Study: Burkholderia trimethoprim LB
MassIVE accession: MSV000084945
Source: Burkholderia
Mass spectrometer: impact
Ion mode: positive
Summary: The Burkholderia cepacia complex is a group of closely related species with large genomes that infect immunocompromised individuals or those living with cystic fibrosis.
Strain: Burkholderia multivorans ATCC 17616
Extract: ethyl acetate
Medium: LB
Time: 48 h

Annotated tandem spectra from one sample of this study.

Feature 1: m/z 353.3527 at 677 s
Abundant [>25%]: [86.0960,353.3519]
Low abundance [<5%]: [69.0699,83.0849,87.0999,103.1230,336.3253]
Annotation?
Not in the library, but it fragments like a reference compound (CCCCCCCCCCCCCCC(=O)NCCCCCN) offset by +26.0157 = +C2H2. Likely C22H44N2O, observed as [M+H]+. Likely change: C2H2 more (two carbons and a double bond). The scaffold is a hypothesis.
Annotated peaks: m/z 83.0849 C6H11+; m/z 86.0960 C5H12N+; m/z 103.1230 C5H15N2+; m/z 336.3253 C22H42NO+ (NH3 lost); m/z 353.3519 C22H45N2O+ (precursor)

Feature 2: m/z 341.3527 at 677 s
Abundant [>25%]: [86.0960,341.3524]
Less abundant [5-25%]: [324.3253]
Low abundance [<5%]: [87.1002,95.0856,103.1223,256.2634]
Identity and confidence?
Likely formula C21H44N2O ([M+H]+, ion C21H45N2O+). Confidence 0.99.
Annotated peaks: m/z 86.0960 C5H12N+; m/z 95.0856 C7H11+; m/z 103.1223 C5H15N2+; m/z 256.2634 C16H34NO+ (C5H11N lost); m/z 324.3253 C21H42NO+ (NH3 lost); m/z 341.3524 C21H45N2O+ (precursor)
Possible structures for C21H44N2O [M+H]+ (probability): N-(5-aminopentyl)hexadecanamide, CCCCCCCCCCCCCCCC(=O)NCCCCCN (in silico): 0.11; none of these: 0.89

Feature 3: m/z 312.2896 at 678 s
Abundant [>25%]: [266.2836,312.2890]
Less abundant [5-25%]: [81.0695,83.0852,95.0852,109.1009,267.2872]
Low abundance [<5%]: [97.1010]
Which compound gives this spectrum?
Likely formula C19H37NO2 ([M+H]+, ion C19H38NO2+). Class: Carboxylic acids and derivatives. Confidence 0.96.
Annotated peaks: m/z 81.0695 C6H9+; m/z 83.0852 C6H11+; m/z 95.0852 C7H11+; m/z 97.1010 C7H13+; m/z 109.1009 C8H13+; m/z 266.2836 C18H36N+ (CH2O2 lost); m/z 312.2890 C19H38NO2+ (precursor)

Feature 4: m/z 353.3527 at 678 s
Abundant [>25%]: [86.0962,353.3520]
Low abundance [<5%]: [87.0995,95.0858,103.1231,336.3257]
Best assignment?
Likely formula C22H44N2O ([M+H]+, ion C22H45N2O+). Confidence 0.96.
Annotated peaks: m/z 86.0962 C5H12N+; m/z 95.0858 C7H11+; m/z 103.1231 C5H15N2+; m/z 336.3257 C22H42NO+ (NH3 lost); m/z 353.3520 C22H45N2O+ (precursor)

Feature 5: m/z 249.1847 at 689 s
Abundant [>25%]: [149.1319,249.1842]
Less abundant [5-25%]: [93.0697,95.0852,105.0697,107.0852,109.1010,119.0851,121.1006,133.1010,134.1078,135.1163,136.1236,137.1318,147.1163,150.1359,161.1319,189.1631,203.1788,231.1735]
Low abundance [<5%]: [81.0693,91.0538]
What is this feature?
Ion formula C16H25O2+; adduct and structure open. Confidence 1.00.
Annotated peaks: m/z 81.0693 C6H9+; m/z 91.0538 C7H7+; m/z 93.0697 C7H9+; m/z 95.0852 C7H11+; m/z 105.0697 C8H9+; m/z 107.0852 C8H11+; m/z 109.1010 C8H13+; m/z 119.0851 C9H11+; m/z 121.1006 C9H13+; m/z 133.1010 C10H13+; m/z 135.1163 C10H15+; m/z 137.1318 C10H17+; m/z 147.1163 C11H15+; m/z 149.1319 C11H17+; m/z 161.1319 C12H17+ (C4H8O2 lost); m/z 189.1631 C14H21+ (C2H4O2 lost); m/z 203.1788 C15H23+ (CH2O2 lost); m/z 231.1735 C16H23O+ (H2O lost); m/z 249.1842 C16H25O2+ (precursor)

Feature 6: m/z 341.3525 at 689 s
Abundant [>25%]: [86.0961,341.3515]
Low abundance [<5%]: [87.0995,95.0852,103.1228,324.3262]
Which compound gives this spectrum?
Likely formula C21H44N2O ([M+H]+, ion C21H45N2O+). Class: Fatty Acyls. Confidence 0.99.
Annotated peaks: m/z 86.0961 C5H12N+; m/z 95.0852 C7H11+; m/z 103.1228 C5H15N2+; m/z 324.3262 C21H42NO+ (NH3 lost); m/z 341.3515 C21H45N2O+ (precursor)
Possible structures for C21H44N2O [M+H]+ (probability): N-(5-aminopentyl)hexadecanamide, CCCCCCCCCCCCCCCC(=O)NCCCCCN (in silico): 0.11; none of these: 0.89

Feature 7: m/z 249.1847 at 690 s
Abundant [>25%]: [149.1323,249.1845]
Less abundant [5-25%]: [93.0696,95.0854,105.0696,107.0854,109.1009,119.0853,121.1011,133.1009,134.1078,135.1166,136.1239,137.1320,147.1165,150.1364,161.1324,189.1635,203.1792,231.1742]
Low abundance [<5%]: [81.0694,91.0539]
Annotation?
Ion formula C16H25O2+; adduct and structure open. Confidence 1.00.
Annotated peaks: m/z 81.0694 C6H9+; m/z 91.0539 C7H7+; m/z 93.0696 C7H9+; m/z 95.0854 C7H11+; m/z 105.0696 C8H9+; m/z 107.0854 C8H11+; m/z 109.1009 C8H13+; m/z 119.0853 C9H11+; m/z 121.1011 C9H13+; m/z 133.1009 C10H13+; m/z 135.1166 C10H15+; m/z 137.1320 C10H17+; m/z 147.1165 C11H15+; m/z 149.1323 C11H17+; m/z 161.1324 C12H17+ (C4H8O2 lost); m/z 189.1635 C14H21+ (C2H4O2 lost); m/z 203.1792 C15H23+ (CH2O2 lost); m/z 231.1742 C16H23O+ (H2O lost); m/z 249.1845 C16H25O2+ (precursor)

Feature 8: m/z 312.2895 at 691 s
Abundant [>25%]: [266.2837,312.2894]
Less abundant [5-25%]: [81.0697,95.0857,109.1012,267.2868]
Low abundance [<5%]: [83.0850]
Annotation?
Likely formula C19H37NO2 ([M+H]+, ion C19H38NO2+). Confidence 0.96.
Annotated peaks: m/z 81.0697 C6H9+; m/z 83.0850 C6H11+; m/z 95.0857 C7H11+; m/z 109.1012 C8H13+; m/z 266.2837 C18H36N+ (CH2O2 lost); m/z 312.2894 C19H38NO2+ (precursor)

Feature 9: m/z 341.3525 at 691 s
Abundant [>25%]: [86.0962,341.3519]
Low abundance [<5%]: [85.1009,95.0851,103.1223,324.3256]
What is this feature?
Likely formula C21H44N2O ([M+H]+, ion C21H45N2O+). Confidence 0.99.
Annotated peaks: m/z 85.1009 C6H13+; m/z 86.0962 C5H12N+; m/z 95.0851 C7H11+; m/z 103.1223 C5H15N2+; m/z 324.3256 C21H42NO+ (NH3 lost); m/z 341.3519 C21H45N2O+ (precursor)
Possible structures for C21H44N2O [M+H]+ (probability): N-(5-aminopentyl)hexadecanamide, CCCCCCCCCCCCCCCC(=O)NCCCCCN (in silico): 0.11; none of these: 0.89

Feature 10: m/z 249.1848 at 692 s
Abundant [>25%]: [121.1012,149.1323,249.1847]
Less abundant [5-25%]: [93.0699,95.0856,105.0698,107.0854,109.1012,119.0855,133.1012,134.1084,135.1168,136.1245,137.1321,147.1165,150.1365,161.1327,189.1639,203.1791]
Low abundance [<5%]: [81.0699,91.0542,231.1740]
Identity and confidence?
Ion formula C16H25O2+; adduct and structure open. Confidence 1.00.
Annotated peaks: m/z 81.0699 C6H9+; m/z 91.0542 C7H7+; m/z 93.0699 C7H9+; m/z 95.0856 C7H11+; m/z 105.0698 C8H9+; m/z 107.0854 C8H11+; m/z 109.1012 C8H13+; m/z 119.0855 C9H11+; m/z 121.1012 C9H13+; m/z 133.1012 C10H13+; m/z 134.1084 C10H14+•; m/z 135.1168 C10H15+; m/z 137.1321 C10H17+; m/z 147.1165 C11H15+; m/z 149.1323 C11H17+; m/z 161.1327 C12H17+ (C4H8O2 lost); m/z 189.1639 C14H21+ (C2H4O2 lost); m/z 203.1791 C15H23+ (CH2O2 lost); m/z 231.1740 C16H23O+ (H2O lost); m/z 249.1847 C16H25O2+ (precursor)

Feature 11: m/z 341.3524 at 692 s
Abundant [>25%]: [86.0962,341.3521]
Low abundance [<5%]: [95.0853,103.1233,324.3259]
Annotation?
Likely formula C21H44N2O ([M+H]+, ion C21H45N2O+). Confidence 0.99.
Annotated peaks: m/z 86.0962 C5H12N+; m/z 95.0853 C7H11+; m/z 103.1233 C5H15N2+; m/z 324.3259 C21H42NO+ (NH3 lost); m/z 341.3521 C21H45N2O+ (precursor)
Possible structures for C21H44N2O [M+H]+ (probability): N-(5-aminopentyl)hexadecanamide, CCCCCCCCCCCCCCCC(=O)NCCCCCN (in silico): 0.11; none of these: 0.89

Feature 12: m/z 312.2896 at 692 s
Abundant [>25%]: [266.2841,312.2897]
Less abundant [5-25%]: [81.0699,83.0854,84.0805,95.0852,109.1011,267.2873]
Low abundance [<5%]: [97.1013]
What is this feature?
Likely formula C19H37NO2 ([M+H]+, ion C19H38NO2+). Confidence 0.96.
Annotated peaks: m/z 81.0699 C6H9+; m/z 83.0854 C6H11+; m/z 84.0805 C5H10N+; m/z 95.0852 C7H11+; m/z 97.1013 C7H13+; m/z 109.1011 C8H13+; m/z 266.2841 C18H36N+ (CH2O2 lost); m/z 312.2897 C19H38NO2+ (precursor)

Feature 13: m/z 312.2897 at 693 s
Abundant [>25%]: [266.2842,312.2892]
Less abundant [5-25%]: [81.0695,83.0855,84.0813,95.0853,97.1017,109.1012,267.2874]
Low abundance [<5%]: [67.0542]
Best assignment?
Likely formula C19H37NO2 ([M+H]+, ion C19H38NO2+). Confidence 0.96.
Annotated peaks: m/z 67.0542 C5H7+; m/z 81.0695 C6H9+; m/z 83.0855 C6H11+; m/z 84.0813 C5H10N+; m/z 95.0853 C7H11+; m/z 97.1017 C7H13+; m/z 109.1012 C8H13+; m/z 266.2842 C18H36N+ (CH2O2 lost); m/z 312.2892 C19H38NO2+ (precursor)

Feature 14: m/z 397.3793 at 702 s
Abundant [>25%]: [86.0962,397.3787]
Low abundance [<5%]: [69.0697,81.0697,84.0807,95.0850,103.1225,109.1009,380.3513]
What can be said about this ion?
Likely formula C24H48N2O2 ([M+H]+, ion C24H49N2O2+). Confidence 0.87.
Annotated peaks: m/z 69.0697 C5H9+; m/z 81.0697 C6H9+; m/z 84.0807 C5H10N+; m/z 86.0962 C5H12N+; m/z 95.0850 C7H11+; m/z 103.1225 C5H15N2+; m/z 109.1009 C8H13+; m/z 380.3513 C24H46NO2+ (NH3 lost); m/z 397.3787 C24H49N2O2+ (precursor)

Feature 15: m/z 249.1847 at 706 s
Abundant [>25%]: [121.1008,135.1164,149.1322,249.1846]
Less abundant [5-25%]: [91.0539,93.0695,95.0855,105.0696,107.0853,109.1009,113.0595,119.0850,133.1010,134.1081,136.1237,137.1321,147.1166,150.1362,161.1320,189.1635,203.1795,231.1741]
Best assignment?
Ion formula C16H25O2+; adduct and structure open. Confidence 1.00.
Annotated peaks: m/z 91.0539 C7H7+; m/z 93.0695 C7H9+; m/z 95.0855 C7H11+; m/z 105.0696 C8H9+; m/z 107.0853 C8H11+; m/z 109.1009 C8H13+; m/z 113.0595 C6H9O2+; m/z 119.0850 C9H11+; m/z 121.1008 C9H13+; m/z 133.1010 C10H13+; m/z 134.1081 C10H14+•; m/z 135.1164 C10H15+; m/z 137.1321 C10H17+; m/z 147.1166 C11H15+; m/z 149.1322 C11H17+; m/z 161.1320 C12H17+ (C4H8O2 lost); m/z 189.1635 C14H21+ (C2H4O2 lost); m/z 203.1795 C15H23+ (CH2O2 lost); m/z 231.1741 C16H23O+ (H2O lost); m/z 249.1846 C16H25O2+ (precursor)

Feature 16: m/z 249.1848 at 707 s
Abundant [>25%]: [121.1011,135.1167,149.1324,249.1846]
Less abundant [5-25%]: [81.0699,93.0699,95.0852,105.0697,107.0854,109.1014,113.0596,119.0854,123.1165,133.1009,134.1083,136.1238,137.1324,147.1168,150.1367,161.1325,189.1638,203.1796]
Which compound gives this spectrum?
Ion formula C16H25O2+; adduct and structure open. Confidence 1.00.
Annotated peaks: m/z 81.0699 C6H9+; m/z 93.0699 C7H9+; m/z 95.0852 C7H11+; m/z 105.0697 C8H9+; m/z 107.0854 C8H11+; m/z 109.1014 C8H13+; m/z 113.0596 C6H9O2+; m/z 119.0854 C9H11+; m/z 121.1011 C9H13+; m/z 123.1165 C9H15+; m/z 133.1009 C10H13+; m/z 134.1083 C10H14+•; m/z 135.1167 C10H15+; m/z 137.1324 C10H17+; m/z 147.1168 C11H15+; m/z 149.1324 C11H17+; m/z 161.1325 C12H17+ (C4H8O2 lost); m/z 189.1638 C14H21+ (C2H4O2 lost); m/z 203.1796 C15H23+ (CH2O2 lost); m/z 249.1846 C16H25O2+ (precursor)

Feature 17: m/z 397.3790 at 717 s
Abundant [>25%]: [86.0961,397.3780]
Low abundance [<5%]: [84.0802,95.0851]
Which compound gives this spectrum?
Ion formula C24H49N2O2+; adduct and structure open. Confidence 0.99.
Annotated peaks: m/z 84.0802 C5H10N+; m/z 86.0961 C5H12N+; m/z 95.0851 C7H11+; m/z 397.3780 C24H49N2O2+ (precursor)

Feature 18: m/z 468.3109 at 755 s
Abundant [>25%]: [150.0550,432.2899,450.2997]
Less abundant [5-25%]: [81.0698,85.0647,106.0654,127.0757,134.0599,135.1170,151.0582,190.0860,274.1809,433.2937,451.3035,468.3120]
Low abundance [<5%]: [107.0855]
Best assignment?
Ion formula C29H42NO4+; adduct and structure open. Confidence 0.99.
Annotated peaks: m/z 81.0698 C6H9+; m/z 85.0647 C5H9O+; m/z 106.0654 C7H8N+; m/z 107.0855 C8H11+; m/z 127.0757 C7H11O2+; m/z 134.0599 C8H8NO+; m/z 135.1170 C10H15+; m/z 150.0550 C8H8NO2+; m/z 190.0860 C11H12NO2+; m/z 274.1809 C17H24NO2+; m/z 432.2899 C29H38NO2+ (2 H2O lost); m/z 450.2997 C29H40NO3+ (H2O lost); m/z 468.3120 C29H42NO4+ (precursor)

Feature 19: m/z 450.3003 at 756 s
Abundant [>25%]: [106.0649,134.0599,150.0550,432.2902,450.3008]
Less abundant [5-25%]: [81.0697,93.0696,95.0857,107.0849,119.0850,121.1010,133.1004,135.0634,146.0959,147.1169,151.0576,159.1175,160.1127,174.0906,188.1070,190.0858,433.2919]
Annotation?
Best ion formula, uncertain: C29H40NO3+. Confidence 0.70.
Annotated peaks: m/z 81.0697 C6H9+; m/z 93.0696 C7H9+; m/z 95.0857 C7H11+; m/z 106.0649 C7H8N+; m/z 107.0849 C8H11+; m/z 119.0850 C9H11+; m/z 121.1010 C9H13+; m/z 133.1004 C10H13+; m/z 134.0599 C8H8NO+; m/z 146.0959 C10H12N+; m/z 147.1169 C11H15+; m/z 150.0550 C8H8NO2+; m/z 159.1175 C12H15+; m/z 160.1127 C11H14N+; m/z 174.0906 C11H12NO+; m/z 188.1070 C12H14NO+; m/z 190.0858 C11H12NO2+; m/z 432.2902 C29H38NO2+ (H2O lost); m/z 450.3008 C29H40NO3+ (precursor)

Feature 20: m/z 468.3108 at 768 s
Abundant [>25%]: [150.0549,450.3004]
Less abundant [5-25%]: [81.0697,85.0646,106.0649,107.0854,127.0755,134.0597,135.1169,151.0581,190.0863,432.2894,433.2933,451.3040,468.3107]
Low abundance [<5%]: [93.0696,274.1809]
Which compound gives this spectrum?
Ion formula C29H42NO4+; adduct and structure open. Confidence 0.99.
Annotated peaks: m/z 81.0697 C6H9+; m/z 85.0646 C5H9O+; m/z 93.0696 C7H9+; m/z 106.0649 C7H8N+; m/z 107.0854 C8H11+; m/z 127.0755 C7H11O2+; m/z 134.0597 C8H8NO+; m/z 135.1169 C10H15+; m/z 150.0549 C8H8NO2+; m/z 190.0863 C11H12NO2+; m/z 274.1809 C17H24NO2+; m/z 432.2894 C29H38NO2+ (2 H2O lost); m/z 450.3004 C29H40NO3+ (H2O lost); m/z 468.3107 C29H42NO4+ (precursor)

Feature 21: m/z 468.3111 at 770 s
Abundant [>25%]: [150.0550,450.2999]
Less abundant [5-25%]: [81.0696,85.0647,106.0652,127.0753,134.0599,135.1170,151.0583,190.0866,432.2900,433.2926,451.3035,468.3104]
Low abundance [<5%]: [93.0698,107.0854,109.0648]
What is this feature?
Ion formula C29H42NO4+; adduct and structure open. Class: Prenol lipids. Confidence 0.99.
Annotated peaks: m/z 81.0696 C6H9+; m/z 85.0647 C5H9O+; m/z 93.0698 C7H9+; m/z 106.0652 C7H8N+; m/z 107.0854 C8H11+; m/z 109.0648 C7H9O+; m/z 127.0753 C7H11O2+; m/z 134.0599 C8H8NO+; m/z 135.1170 C10H15+; m/z 150.0550 C8H8NO2+; m/z 190.0866 C11H12NO2+; m/z 432.2900 C29H38NO2+ (2 H2O lost); m/z 450.2999 C29H40NO3+ (H2O lost); m/z 468.3104 C29H42NO4+ (precursor)

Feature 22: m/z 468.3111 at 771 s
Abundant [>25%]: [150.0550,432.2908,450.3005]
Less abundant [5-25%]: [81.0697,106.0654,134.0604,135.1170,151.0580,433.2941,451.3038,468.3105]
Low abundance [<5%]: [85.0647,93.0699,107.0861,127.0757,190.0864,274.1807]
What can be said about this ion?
Ion formula C29H42NO4+; adduct and structure open. Confidence 0.99.
Annotated peaks: m/z 81.0697 C6H9+; m/z 85.0647 C5H9O+; m/z 93.0699 C7H9+; m/z 106.0654 C7H8N+; m/z 107.0861 C8H11+; m/z 127.0757 C7H11O2+; m/z 134.0604 C8H8NO+; m/z 135.1170 C10H15+; m/z 150.0550 C8H8NO2+; m/z 190.0864 C11H12NO2+; m/z 274.1807 C17H24NO2+; m/z 432.2908 C29H38NO2+ (2 H2O lost); m/z 450.3005 C29H40NO3+ (H2O lost); m/z 468.3105 C29H42NO4+ (precursor)

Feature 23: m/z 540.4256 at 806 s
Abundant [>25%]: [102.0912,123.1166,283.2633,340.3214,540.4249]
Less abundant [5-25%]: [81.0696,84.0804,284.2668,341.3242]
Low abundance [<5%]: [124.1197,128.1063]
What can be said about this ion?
Ion formula C31H58NO6+; adduct and structure open. Confidence 0.99.
Annotated peaks: m/z 81.0696 C6H9+; m/z 84.0804 C5H10N+; m/z 102.0912 C5H12NO+; m/z 123.1166 C9H15+; m/z 128.1063 C7H14NO+; m/z 283.2633 C18H35O2+; m/z 340.3214 C21H42NO2+; m/z 540.4249 C31H58NO6+ (precursor)

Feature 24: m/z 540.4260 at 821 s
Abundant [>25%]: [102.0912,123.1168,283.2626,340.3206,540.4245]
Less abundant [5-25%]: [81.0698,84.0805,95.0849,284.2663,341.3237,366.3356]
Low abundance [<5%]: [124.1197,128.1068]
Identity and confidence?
Ion formula C31H58NO6+; adduct and structure open. Class: Fatty Acyls. Confidence 0.99.
Annotated peaks: m/z 81.0698 C6H9+; m/z 84.0805 C5H10N+; m/z 95.0849 C7H11+; m/z 102.0912 C5H12NO+; m/z 123.1168 C9H15+; m/z 128.1068 C7H14NO+; m/z 283.2626 C18H35O2+; m/z 340.3206 C21H42NO2+; m/z 366.3356 C23H44NO2+; m/z 540.4245 C31H58NO6+ (precursor)

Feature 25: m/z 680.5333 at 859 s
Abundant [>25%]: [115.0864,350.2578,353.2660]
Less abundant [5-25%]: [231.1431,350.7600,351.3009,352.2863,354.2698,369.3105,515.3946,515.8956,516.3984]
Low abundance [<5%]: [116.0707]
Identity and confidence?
No annotation.
